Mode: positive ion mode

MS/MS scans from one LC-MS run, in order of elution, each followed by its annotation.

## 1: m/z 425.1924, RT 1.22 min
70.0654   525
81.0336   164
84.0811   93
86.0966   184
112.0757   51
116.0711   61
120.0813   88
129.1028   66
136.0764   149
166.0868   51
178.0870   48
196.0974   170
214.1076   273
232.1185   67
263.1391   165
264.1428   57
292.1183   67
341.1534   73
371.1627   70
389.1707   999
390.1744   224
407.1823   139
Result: Ion C20H29N2O8+, likely [M+H]+ of C20H28N2O8; structure open.
Chance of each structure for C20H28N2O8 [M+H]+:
O=C(O)C(Cc1ccccc1)NC(=O)C1CCCN1CC(=O)C(O)C(O)C(O)CO (in silico), p=0.10
O=C(O)C(Cc1ccccc1)NC(=O)C1CCCN1CC1(O)OC(CO)C(O)C1O (in silico), p=0.09
not listed, p=0.81
Peak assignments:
70.0654 C4H8N+
81.0336 C5H5O+
84.0811 C5H10N+
86.0966 C5H12N+
112.0757 C6H10NO+
116.0711 C5H10NO2+
120.0813 C8H10N+
129.1028 C6H13N2O+
136.0764 C8H10NO+
166.0868 C9H12NO2+
178.0870 C10H12NO2+
196.0974 C10H14NO3+
214.1076 C10H16NO4+
232.1185 C10H18NO5+
263.1391 C14H19N2O3+
292.1183 C15H18NO5+
389.1707 C20H25N2O6+ loss of 2 H2O
407.1823 C20H27N2O7+ loss of H2O

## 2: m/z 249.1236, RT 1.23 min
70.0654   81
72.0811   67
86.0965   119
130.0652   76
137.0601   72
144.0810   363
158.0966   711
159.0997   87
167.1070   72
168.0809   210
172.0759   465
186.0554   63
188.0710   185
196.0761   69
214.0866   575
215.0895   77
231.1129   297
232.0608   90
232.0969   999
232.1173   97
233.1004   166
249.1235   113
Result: Ion formula C13H17N2O3+; adduct and structure open.
Peak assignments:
70.0654 C4H8N+
72.0811 C4H10N+
86.0965 C5H12N+
130.0652 C9H8N+
137.0601 C8H9O2+
144.0810 C10H10N+
158.0966 C11H12N+ loss of C2H5NO3
167.1070 C10H15O2+ loss of C3H2N2O
168.0809 C12H10N+ loss of CH7NO3
172.0759 C11H10NO+ loss of C2H7NO2
186.0554 C11H8NO2+ loss of C2H9NO
188.0710 C11H10NO2+ loss of C2H7NO
196.0761 C13H10NO+ loss of 2 H2O + NH3
214.0866 C13H12NO2+ loss of H2O + NH3
231.1129 C13H15N2O2+ loss of H2O
232.0969 C13H14NO3+ loss of NH3
249.1235 C13H17N2O3+ precursor

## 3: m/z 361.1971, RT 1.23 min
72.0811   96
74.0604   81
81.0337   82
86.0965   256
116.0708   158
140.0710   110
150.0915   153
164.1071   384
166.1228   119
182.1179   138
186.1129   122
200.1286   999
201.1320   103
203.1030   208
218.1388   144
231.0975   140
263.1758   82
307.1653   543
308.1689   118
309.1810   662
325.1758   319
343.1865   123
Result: Ion C16H29N2O7+, likely [M+H]+ of C16H28N2O7; structure open.
Peak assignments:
72.0811 C4H10N+
74.0604 C3H8NO+
81.0337 C5H5O+
86.0965 C5H12N+
116.0708 C5H10NO2+
140.0710 C7H10NO2+
150.0915 C9H12NO+
164.1071 C10H14NO+
166.1228 C10H16NO+
182.1179 C10H16NO2+
186.1129 C9H16NO3+
200.1286 C10H18NO3+
203.1030 C8H15N2O4+
218.1388 C10H20NO4+
231.0975 C9H15N2O5+
263.1758 C15H23N2O2+ loss of CH6O5
307.1653 C16H23N2O4+ loss of 3 H2O
325.1758 C16H25N2O5+ loss of 2 H2O
343.1865 C16H27N2O6+ loss of H2O

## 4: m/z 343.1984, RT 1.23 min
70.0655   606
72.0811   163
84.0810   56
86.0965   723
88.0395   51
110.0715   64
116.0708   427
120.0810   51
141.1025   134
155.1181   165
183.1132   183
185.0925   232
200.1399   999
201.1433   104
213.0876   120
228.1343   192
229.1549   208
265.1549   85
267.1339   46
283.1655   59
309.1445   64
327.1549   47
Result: Ion C15H27N4O5+, likely [M+H]+ of C15H26N4O5; structure open.
Chance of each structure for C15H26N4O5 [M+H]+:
Asn-Ile-Pro, CCC(C)C(NC(=O)C(N)CC(N)=O)C(=O)N1CCCC1C(=O)O, p=0.12
Asn-Leu-Pro, CC(C)CC(NC(=O)C(N)CC(N)=O)C(=O)N1CCCC1C(=O)O, p=0.06
not listed, p=0.82
Peak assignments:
70.0655 C4H8N+
72.0811 C4H10N+
84.0810 C5H10N+
86.0965 C5H12N+
88.0395 C3H6NO2+
110.0715 C5H8N3+
116.0708 C5H10NO2+
120.0810 C8H10N+
141.1025 C7H13N2O+
155.1181 C8H15N2O+
183.1132 C9H15N2O2+
185.0925 C8H13N2O3+
200.1399 C9H18N3O2+
213.0876 C9H13N2O4+
228.1343 C10H18N3O3+
229.1549 C11H21N2O3+
265.1549 C14H21N2O3+ loss of CH6N2O2
267.1339 C13H19N2O4+ loss of C2H8N2O
283.1655 C14H23N2O4+ loss of CH4N2O

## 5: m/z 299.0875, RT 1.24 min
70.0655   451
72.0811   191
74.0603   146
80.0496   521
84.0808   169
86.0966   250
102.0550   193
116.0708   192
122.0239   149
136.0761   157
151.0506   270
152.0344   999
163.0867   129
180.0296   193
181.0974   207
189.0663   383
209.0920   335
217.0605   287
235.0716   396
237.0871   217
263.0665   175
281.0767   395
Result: Tentative composition C12H15N2O7+.
Peak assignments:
70.0655 C4H8N+
72.0811 C4H10N+
74.0603 C3H8NO+
80.0496 C5H6N+
84.0808 C5H10N+
102.0550 C4H8NO2+
116.0708 C5H10NO2+
122.0239 C6H4NO2+
136.0761 C8H10NO+
151.0506 C7H7N2O2+
152.0344 C7H6NO3+
163.0867 C9H11N2O+
180.0296 C8H6NO4+
181.0974 C9H13N2O2+
189.0663 C10H9N2O2+
209.0920 C10H13N2O3+ loss of C2H2O4
217.0605 C11H9N2O3+ loss of CH6O4
235.0716 C11H11N2O4+ loss of CH2O2 + H2O
237.0871 C11H13N2O4+ loss of CH2O3
263.0665 C12H11N2O5+ loss of 2 H2O
281.0767 C12H13N2O6+ loss of H2O

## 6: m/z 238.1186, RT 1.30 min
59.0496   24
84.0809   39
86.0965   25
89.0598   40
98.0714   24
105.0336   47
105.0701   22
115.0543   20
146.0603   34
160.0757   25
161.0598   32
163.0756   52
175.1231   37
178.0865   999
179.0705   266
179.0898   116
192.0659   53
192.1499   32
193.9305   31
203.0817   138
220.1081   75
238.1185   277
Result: Ion C11H16N3O3+, likely [M+H]+ of C11H15N3O3; structure open.
Peak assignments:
105.0336 C7H5O+
163.0756 C10H11O2+ loss of CH5N3O
178.0865 C10H12NO2+ loss of CH4N2O
179.0705 C10H11O3+ loss of CH5N3
192.0659 C10H10NO3+ loss of CH6N2
203.0817 C11H11N2O2+ loss of H2O + NH3
220.1081 C11H14N3O2+ loss of H2O
238.1185 C11H16N3O3+ precursor

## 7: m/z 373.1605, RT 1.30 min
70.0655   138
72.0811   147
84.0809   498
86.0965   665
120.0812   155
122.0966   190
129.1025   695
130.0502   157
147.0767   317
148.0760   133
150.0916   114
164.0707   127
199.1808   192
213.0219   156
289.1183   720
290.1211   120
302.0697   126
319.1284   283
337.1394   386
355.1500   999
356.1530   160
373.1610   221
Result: Tentative composition C16H25N2O8+.
Peak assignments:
70.0655 C4H8N+
72.0811 C4H10N+
84.0809 C5H10N+
86.0965 C5H12N+
120.0812 C8H10N+
122.0966 C8H12N+
129.1025 C6H13N2O+
130.0502 C5H8NO3+
147.0767 C5H11N2O3+
148.0760 C9H10NO+
150.0916 C9H12NO+
164.0707 C9H10NO2+
289.1183 C15H17N2O4+ loss of CH8O4
319.1284 C16H19N2O5+ loss of 3 H2O
337.1394 C16H21N2O6+ loss of 2 H2O
355.1500 C16H23N2O7+ loss of H2O
373.1610 C16H25N2O8+ precursor

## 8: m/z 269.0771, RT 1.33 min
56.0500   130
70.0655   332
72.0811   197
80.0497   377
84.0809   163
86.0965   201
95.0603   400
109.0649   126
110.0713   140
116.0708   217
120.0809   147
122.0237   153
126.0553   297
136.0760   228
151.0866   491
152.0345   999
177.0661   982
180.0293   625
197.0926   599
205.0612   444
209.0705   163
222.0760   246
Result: Ion C11H13N2O6+, likely [M+H]+ of C11H12N2O6; structure open.
Peak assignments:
56.0500 C3H6N+
70.0655 C4H8N+
80.0497 C5H6N+
84.0809 C5H10N+
95.0603 C5H7N2+
109.0649 C7H9O+
116.0708 C5H10NO2+
120.0809 C8H10N+
122.0237 C6H4NO2+
126.0553 C6H8NO2+
136.0760 C8H10NO+
151.0866 C8H11N2O+
152.0345 C7H6NO3+
177.0661 C9H9N2O2+ loss of C2H4O4
180.0293 C8H6NO4+ loss of C3H7NO2
197.0926 C9H13N2O3+ loss of C2O3
205.0612 C10H9N2O3+ loss of CH2O2 + H2O

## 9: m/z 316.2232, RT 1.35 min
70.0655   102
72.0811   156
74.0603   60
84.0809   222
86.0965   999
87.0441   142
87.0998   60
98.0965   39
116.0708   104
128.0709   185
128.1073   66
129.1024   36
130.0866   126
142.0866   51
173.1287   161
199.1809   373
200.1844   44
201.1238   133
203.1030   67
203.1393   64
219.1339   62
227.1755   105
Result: Ion C15H30N3O4+, likely [M+H]+ of C15H29N3O4; structure open.
Peak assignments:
70.0655 C4H8N+
72.0811 C4H10N+
74.0603 C3H8NO+
84.0809 C5H10N+
86.0965 C5H12N+
87.0441 C4H7O2+
116.0708 C5H10NO2+
128.0709 C6H10NO2+
128.1073 C7H14NO+
130.0866 C6H12NO2+
142.0866 C7H12NO2+
173.1287 C8H17N2O2+
199.1809 C11H23N2O+
201.1238 C9H17N2O3+
203.1030 C8H15N2O4+
203.1393 C9H19N2O3+
219.1339 C9H19N2O4+ loss of C6H11N
227.1755 C12H23N2O2+ loss of C3H7NO2

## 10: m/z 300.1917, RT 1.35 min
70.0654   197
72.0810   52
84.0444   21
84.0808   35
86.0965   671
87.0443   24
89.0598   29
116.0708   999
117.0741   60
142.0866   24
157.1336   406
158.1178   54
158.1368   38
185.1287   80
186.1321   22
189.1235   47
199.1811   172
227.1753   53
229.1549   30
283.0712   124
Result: Level 3: related to the [M+H]+ ion of H-Ile-Pro-OH, CCC(C)C(N)C(=O)N1CCCC1C(=O)O, with +C3H5NO (+71.0371 Da). (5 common, 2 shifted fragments) Ion C14H26N3O4+, neutral C14H25N3O4. Treat the relationship as a lead only.
Peak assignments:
70.0654 C4H8N+
72.0810 C4H10N+
84.0444 C4H6NO+
86.0965 C5H12N+
116.0708 C5H10NO2+
157.1336 C8H17N2O+
229.1549 C11H21N2O3+ loss of C3H5NO

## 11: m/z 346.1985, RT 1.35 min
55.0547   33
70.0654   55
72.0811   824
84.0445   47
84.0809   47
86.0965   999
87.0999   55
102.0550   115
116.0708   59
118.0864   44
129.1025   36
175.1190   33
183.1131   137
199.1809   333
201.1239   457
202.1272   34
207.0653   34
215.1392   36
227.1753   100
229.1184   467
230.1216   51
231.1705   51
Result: Ion C15H28N3O6+, likely [M+H]+ of C15H27N3O6; structure open.
Peak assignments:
70.0654 C4H8N+
72.0811 C4H10N+
84.0445 C4H6NO+
84.0809 C5H10N+
86.0965 C5H12N+
102.0550 C4H8NO2+
116.0708 C5H10NO2+
118.0864 C5H12NO2+
183.1131 C9H15N2O2+
199.1809 C11H23N2O+
201.1239 C9H17N2O3+
227.1753 C12H23N2O2+
229.1184 C10H17N2O4+
231.1705 C11H23N2O3+

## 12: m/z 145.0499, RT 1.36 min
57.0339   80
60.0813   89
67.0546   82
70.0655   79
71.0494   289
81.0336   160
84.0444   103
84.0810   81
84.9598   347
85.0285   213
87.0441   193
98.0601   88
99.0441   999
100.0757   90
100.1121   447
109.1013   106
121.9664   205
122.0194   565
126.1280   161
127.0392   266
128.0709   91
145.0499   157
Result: Ion formula C6H9O4+; adduct and structure open.
Peak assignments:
57.0339 C3H5O+ loss of C3H4O3
67.0546 C5H7+ loss of CH2O4
71.0494 C4H7O+ loss of C2H2O3
81.0336 C5H5O+ loss of CH2O2 + H2O
85.0285 C4H5O2+ loss of C2H4O2
87.0441 C4H7O2+ loss of C2H2O2
99.0441 C5H7O2+ loss of CH2O2
127.0392 C6H7O3+ loss of H2O
145.0499 C6H9O4+ precursor

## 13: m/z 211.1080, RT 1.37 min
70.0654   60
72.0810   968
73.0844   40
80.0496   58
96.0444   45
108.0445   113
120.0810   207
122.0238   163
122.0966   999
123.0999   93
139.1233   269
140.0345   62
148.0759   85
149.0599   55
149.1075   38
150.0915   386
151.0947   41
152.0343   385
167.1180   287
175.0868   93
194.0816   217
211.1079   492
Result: Ion C10H15N2O3+, likely [M+H]+ of C10H14N2O3; structure open.
Chance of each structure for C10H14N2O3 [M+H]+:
NCCCCn1c(C=O)ccc1C(=O)O (in silico), p=0.12
not listed, p=0.88
Peak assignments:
70.0654 C4H8N+
72.0810 C4H10N+
80.0496 C5H6N+
96.0444 C5H6NO+
108.0445 C6H6NO+
120.0810 C8H10N+ loss of C2H5NO3
122.0238 C6H4NO2+ loss of C4H11NO
122.0966 C8H12N+ loss of C2H3NO3
139.1233 C8H15N2+ loss of C2O3
140.0345 C6H6NO3+ loss of C4H9N
148.0759 C9H10NO+ loss of CH5NO2
149.0599 C9H9O2+ loss of CH6N2O
150.0915 C9H12NO+ loss of CH3NO2
152.0343 C7H6NO3+ loss of C3H9N
167.1180 C9H15N2O+ loss of CO2
175.0868 C10H11N2O+ loss of 2 H2O
194.0816 C10H12NO3+ loss of NH3
211.1079 C10H15N2O3+ precursor

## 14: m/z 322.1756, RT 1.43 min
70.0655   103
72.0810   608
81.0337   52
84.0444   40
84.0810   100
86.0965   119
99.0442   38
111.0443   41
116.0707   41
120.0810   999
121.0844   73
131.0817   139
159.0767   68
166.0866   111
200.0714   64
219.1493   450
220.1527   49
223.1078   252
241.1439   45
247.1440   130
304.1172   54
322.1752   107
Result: Ion C16H24N3O4+, likely [M+H]+ of C16H23N3O4; structure open.
Chance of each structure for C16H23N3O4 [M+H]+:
Val-Phe-Gly, CC(C)C(N)C(=O)NC(Cc1ccccc1)C(=O)NCC(=O)O, p=0.24
not listed, p=0.76
Peak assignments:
70.0655 C4H8N+
72.0810 C4H10N+
81.0337 C5H5O+
84.0810 C5H10N+
86.0965 C5H12N+
111.0443 C6H7O2+
116.0707 C5H10NO2+
120.0810 C8H10N+
131.0817 C5H11N2O2+
159.0767 C6H11N2O3+
166.0866 C9H12NO2+
219.1493 C13H19N2O+
223.1078 C11H15N2O3+ loss of C5H9NO
241.1439 C13H21O4+ loss of C3H3N3
247.1440 C14H19N2O2+ loss of C2H5NO2
322.1752 C16H24N3O4+ precursor

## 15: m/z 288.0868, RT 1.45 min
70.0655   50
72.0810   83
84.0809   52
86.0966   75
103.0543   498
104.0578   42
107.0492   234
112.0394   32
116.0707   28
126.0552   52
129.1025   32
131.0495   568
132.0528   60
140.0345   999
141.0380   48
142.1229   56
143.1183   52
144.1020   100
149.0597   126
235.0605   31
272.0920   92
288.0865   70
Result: Ion C15H14NO5+, likely [M+H]+ of C15H13NO5; structure open.
Chance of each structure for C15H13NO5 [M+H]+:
O=C(OC(Cc1ccccc1)C(=O)O)c1cccnc1O (in silico), p=0.17
O=C(O)c1ccc(=O)n(C(Cc2ccccc2)C(=O)O)c1, p=0.10
not listed, p=0.73
Peak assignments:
70.0655 C4H8N+
103.0543 C8H7+
107.0492 C7H7O+
126.0552 C6H8NO2+
131.0495 C9H7O+
140.0345 C6H6NO3+
149.0597 C9H9O2+
288.0865 C15H14NO5+ precursor

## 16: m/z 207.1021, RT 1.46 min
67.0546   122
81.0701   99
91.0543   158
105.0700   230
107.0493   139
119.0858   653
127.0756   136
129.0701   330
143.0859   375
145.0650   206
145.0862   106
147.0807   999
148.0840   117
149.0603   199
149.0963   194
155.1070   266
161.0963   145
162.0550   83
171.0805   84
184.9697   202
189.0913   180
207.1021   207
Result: Ion formula C12H15O3+; adduct and structure open.
Peak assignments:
67.0546 C5H7+
81.0701 C6H9+
91.0543 C7H7+
105.0700 C8H9+
107.0493 C7H7O+
119.0858 C9H11+ loss of C3H4O3
127.0756 C7H11O2+ loss of C5H4O
129.0701 C10H9+ loss of C2H6O3
143.0859 C11H11+ loss of CH2O2 + H2O
145.0650 C10H9O+ loss of C2H6O2
147.0807 C10H11O+ loss of C2H4O2
149.0603 C9H9O2+ loss of C3H6O
149.0963 C10H13O+ loss of C2H2O2
161.0963 C11H13O+ loss of CH2O2
171.0805 C12H11O+ loss of 2 H2O
189.0913 C12H13O2+ loss of H2O
207.1021 C12H15O3+ precursor

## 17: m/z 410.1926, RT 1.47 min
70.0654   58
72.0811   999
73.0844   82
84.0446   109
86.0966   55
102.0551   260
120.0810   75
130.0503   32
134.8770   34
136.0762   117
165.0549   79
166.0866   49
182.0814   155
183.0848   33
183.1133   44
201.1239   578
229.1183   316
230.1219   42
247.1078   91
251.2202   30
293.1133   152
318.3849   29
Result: Ion C19H28N3O7+, likely [M+H]+ of C19H27N3O7; structure open.
Chance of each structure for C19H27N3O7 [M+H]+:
Val-Glu-Tyr, CC(C)C(N)C(=O)NC(CCC(=O)O)C(=O)NC(Cc1ccc(O)cc1)C(=O)O, p=0.44
Glu-Val-Tyr, CC(C)C(NC(=O)C(N)CCC(=O)O)C(=O)NC(Cc1ccc(O)cc1)C(=O)O, p=0.05
not listed, p=0.51
Peak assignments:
70.0654 C4H8N+
72.0811 C4H10N+
84.0446 C4H6NO+
86.0966 C5H12N+
102.0551 C4H8NO2+
120.0810 C8H10N+
136.0762 C8H10NO+
165.0549 C9H9O3+
166.0866 C9H12NO2+
182.0814 C9H12NO3+
183.1133 C9H15N2O2+
201.1239 C9H17N2O3+
229.1183 C10H17N2O4+
247.1078 C13H15N2O3+
293.1133 C14H17N2O5+

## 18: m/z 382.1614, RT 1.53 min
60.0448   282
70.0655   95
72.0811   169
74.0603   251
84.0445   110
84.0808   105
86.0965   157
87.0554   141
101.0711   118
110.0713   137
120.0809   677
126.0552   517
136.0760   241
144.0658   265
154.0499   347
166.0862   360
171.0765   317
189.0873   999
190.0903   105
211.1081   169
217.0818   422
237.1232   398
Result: Ion C17H24N3O7+, likely [M+H]+ of C17H23N3O7; structure open.
Chance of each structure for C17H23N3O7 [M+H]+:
Ser-Glu-Phe, NC(CO)C(=O)NC(CCC(=O)O)C(=O)NC(Cc1ccccc1)C(=O)O, p=0.48
not listed, p=0.52
Peak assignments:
60.0448 C2H6NO+
70.0655 C4H8N+
72.0811 C4H10N+
74.0603 C3H8NO+
84.0445 C4H6NO+
84.0808 C5H10N+
86.0965 C5H12N+
87.0554 C3H7N2O+
101.0711 C4H9N2O+
110.0713 C5H8N3+
120.0809 C8H10N+
126.0552 C6H8NO2+
136.0760 C8H10NO+
144.0658 C6H10NO3+
154.0499 C7H8NO3+
166.0862 C9H12NO2+
171.0765 C7H11N2O3+
189.0873 C7H13N2O4+
211.1081 C10H15N2O3+
217.0818 C8H13N2O5+
237.1232 C12H17N2O3+

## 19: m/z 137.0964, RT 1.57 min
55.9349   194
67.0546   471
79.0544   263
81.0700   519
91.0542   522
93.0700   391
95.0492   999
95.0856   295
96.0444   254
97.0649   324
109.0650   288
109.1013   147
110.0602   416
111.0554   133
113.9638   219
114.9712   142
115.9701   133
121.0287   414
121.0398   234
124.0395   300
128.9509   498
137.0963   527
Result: Ion formula C9H13O+; adduct and structure open.
Peak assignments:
67.0546 C5H7+ loss of C4H6O
79.0544 C6H7+ loss of C3H6O
81.0700 C6H9+ loss of C3H4O
91.0542 C7H7+ loss of C2H6O
93.0700 C7H9+ loss of C2H4O
95.0492 C6H7O+ loss of C3H6
95.0856 C7H11+ loss of C2H2O
97.0649 C6H9O+ loss of C3H4
109.0650 C7H9O+ loss of C2H4
109.1013 C8H13+ loss of CO
137.0963 C9H13O+ precursor

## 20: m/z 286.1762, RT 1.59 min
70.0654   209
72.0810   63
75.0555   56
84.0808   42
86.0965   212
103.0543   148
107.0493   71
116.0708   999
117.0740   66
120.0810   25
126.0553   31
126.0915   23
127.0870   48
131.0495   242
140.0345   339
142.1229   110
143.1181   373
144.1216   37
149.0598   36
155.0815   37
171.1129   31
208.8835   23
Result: Ion C13H24N3O4+, likely [M+H]+ of C13H23N3O4; structure open.
Chance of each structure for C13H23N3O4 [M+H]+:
Ala-Val-Pro, CC(N)C(=O)NC(C(=O)N1CCCC1C(=O)O)C(C)C, p=0.51
Val-Ala-Pro, CC(NC(=O)C(N)C(C)C)C(=O)N1CCCC1C(=O)O, p=0.04
CC(C)CC(N)C(=O)NCC(=O)N1CCCC1C(=O)O, p=0.04
not listed, p=0.41
Peak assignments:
70.0654 C4H8N+
72.0810 C4H10N+
75.0555 C2H7N2O+
84.0808 C5H10N+
86.0965 C5H12N+
103.0543 C8H7+
107.0493 C7H7O+
116.0708 C5H10NO2+
127.0870 C6H11N2O+
131.0495 C9H7O+
140.0345 C6H6NO3+
142.1229 C8H16NO+
143.1181 C7H15N2O+

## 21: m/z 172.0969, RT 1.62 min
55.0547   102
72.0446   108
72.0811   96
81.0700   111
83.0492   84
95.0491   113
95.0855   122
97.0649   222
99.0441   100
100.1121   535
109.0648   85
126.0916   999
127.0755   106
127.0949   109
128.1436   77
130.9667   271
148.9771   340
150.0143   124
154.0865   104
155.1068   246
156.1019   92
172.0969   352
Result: Ion formula C8H14NO3+; adduct and structure open.
Peak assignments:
55.0547 C4H7+
72.0446 C3H6NO+
72.0811 C4H10N+
81.0700 C6H9+ loss of C2H5NO3
83.0492 C5H7O+ loss of C3H7NO2
95.0491 C6H7O+ loss of C2H7NO2
95.0855 C7H11+ loss of CH3NO3
97.0649 C6H9O+ loss of C2H5NO2
99.0441 C5H7O2+ loss of C3H7NO
100.1121 C6H14N+ loss of C2O3
109.0648 C7H9O+ loss of CH5NO2
126.0916 C7H12NO+ loss of CH2O2
127.0755 C7H11O2+ loss of CH3NO
154.0865 C8H12NO2+ loss of H2O
172.0969 C8H14NO3+ precursor

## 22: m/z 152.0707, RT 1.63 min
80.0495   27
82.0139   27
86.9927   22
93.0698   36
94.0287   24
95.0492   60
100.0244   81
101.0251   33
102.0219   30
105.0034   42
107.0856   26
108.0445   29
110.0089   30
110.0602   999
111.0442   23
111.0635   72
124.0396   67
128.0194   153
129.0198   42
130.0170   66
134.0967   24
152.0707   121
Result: Ion formula C8H10NO2+; adduct and structure open. May be an in-source fragment.
Peak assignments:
95.0492 C6H7O+ loss of C2H3NO
110.0602 C6H8NO+ loss of C2H2O
124.0396 C6H6NO2+ loss of C2H4
152.0707 C8H10NO2+ precursor

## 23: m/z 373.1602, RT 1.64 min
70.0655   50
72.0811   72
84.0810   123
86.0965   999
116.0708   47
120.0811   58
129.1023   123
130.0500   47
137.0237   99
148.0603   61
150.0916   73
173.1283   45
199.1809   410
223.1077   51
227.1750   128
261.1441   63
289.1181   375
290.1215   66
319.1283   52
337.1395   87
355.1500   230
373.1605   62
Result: C16H25N2O8+ fits the precursor and fragments; [M+H]+ of C16H24N2O8. Structure not assigned.
Peak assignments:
70.0655 C4H8N+
72.0811 C4H10N+
84.0810 C5H10N+
86.0965 C5H12N+
116.0708 C5H10NO2+
120.0811 C8H10N+
129.1023 C6H13N2O+
130.0500 C5H8NO3+
137.0237 C7H5O3+
148.0603 C5H10NO4+
150.0916 C9H12NO+
173.1283 C8H17N2O2+
223.1077 C11H15N2O3+
227.1750 C12H23N2O2+
261.1441 C11H21N2O5+
289.1181 C15H17N2O4+ loss of CH8O4
319.1283 C16H19N2O5+ loss of 3 H2O
337.1395 C16H21N2O6+ loss of 2 H2O
355.1500 C16H23N2O7+ loss of H2O
373.1605 C16H25N2O8+ precursor

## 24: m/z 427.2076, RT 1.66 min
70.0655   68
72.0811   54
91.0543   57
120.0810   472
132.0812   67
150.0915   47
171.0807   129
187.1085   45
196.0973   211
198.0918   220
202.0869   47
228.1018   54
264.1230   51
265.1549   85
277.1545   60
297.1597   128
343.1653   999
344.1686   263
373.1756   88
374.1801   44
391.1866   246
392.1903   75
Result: Ion C20H31N2O8+, likely [M+H]+ of C20H30N2O8; structure open. Likely class: Carboxylic acids and derivatives.
Chance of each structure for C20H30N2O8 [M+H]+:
CC(C)C(NC(=O)C(Cc1ccccc1)NCC(=O)C(O)C(O)C(O)CO)C(=O)O (in silico), p=0.13
not listed, p=0.87
Peak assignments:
70.0655 C4H8N+
72.0811 C4H10N+
91.0543 C7H7+
120.0810 C8H10N+
132.0812 C9H10N+
150.0915 C9H12NO+
171.0807 C12H11O+
187.1085 C8H15N2O3+
196.0973 C10H14NO3+
198.0918 C13H12NO+
202.0869 C12H12NO2+
228.1018 C14H14NO2+
264.1230 C14H18NO4+
265.1549 C14H21N2O3+
277.1545 C15H21N2O3+
297.1597 C18H21N2O2+
343.1653 C19H23N2O4+ loss of CH8O4
373.1756 C20H25N2O5+ loss of 3 H2O
391.1866 C20H27N2O6+ loss of 2 H2O

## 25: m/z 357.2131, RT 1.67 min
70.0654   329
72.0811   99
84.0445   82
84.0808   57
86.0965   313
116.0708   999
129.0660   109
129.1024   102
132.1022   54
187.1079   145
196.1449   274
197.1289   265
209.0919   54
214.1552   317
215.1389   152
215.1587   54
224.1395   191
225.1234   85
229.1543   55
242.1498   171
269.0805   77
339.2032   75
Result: Ion C16H29N4O5+, likely [M+H]+ of C16H28N4O5; structure open. Likely class: Carboxylic acids and derivatives.
Chance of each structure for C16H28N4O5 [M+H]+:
Gln-Ile-Pro, CCC(C)C(NC(=O)C(N)CCC(N)=O)C(=O)N1CCCC1C(=O)O, p=0.14
Gln-Leu-Pro, CC(C)CC(NC(=O)C(N)CCC(N)=O)C(=O)N1CCCC1C(=O)O, p=0.08
not listed, p=0.78
Peak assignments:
70.0654 C4H8N+
72.0811 C4H10N+
84.0445 C4H6NO+
84.0808 C5H10N+
86.0965 C5H12N+
116.0708 C5H10NO2+
129.0660 C5H9N2O2+
129.1024 C6H13N2O+
132.1022 C6H14NO2+
187.1079 C8H15N2O3+
196.1449 C10H18N3O+
197.1289 C10H17N2O2+
209.0919 C10H13N2O3+
214.1552 C10H20N3O2+
215.1389 C10H19N2O3+
224.1395 C11H18N3O2+
225.1234 C11H17N2O3+
229.1543 C11H21N2O3+
242.1498 C11H20N3O3+
339.2032 C16H27N4O4+ loss of H2O
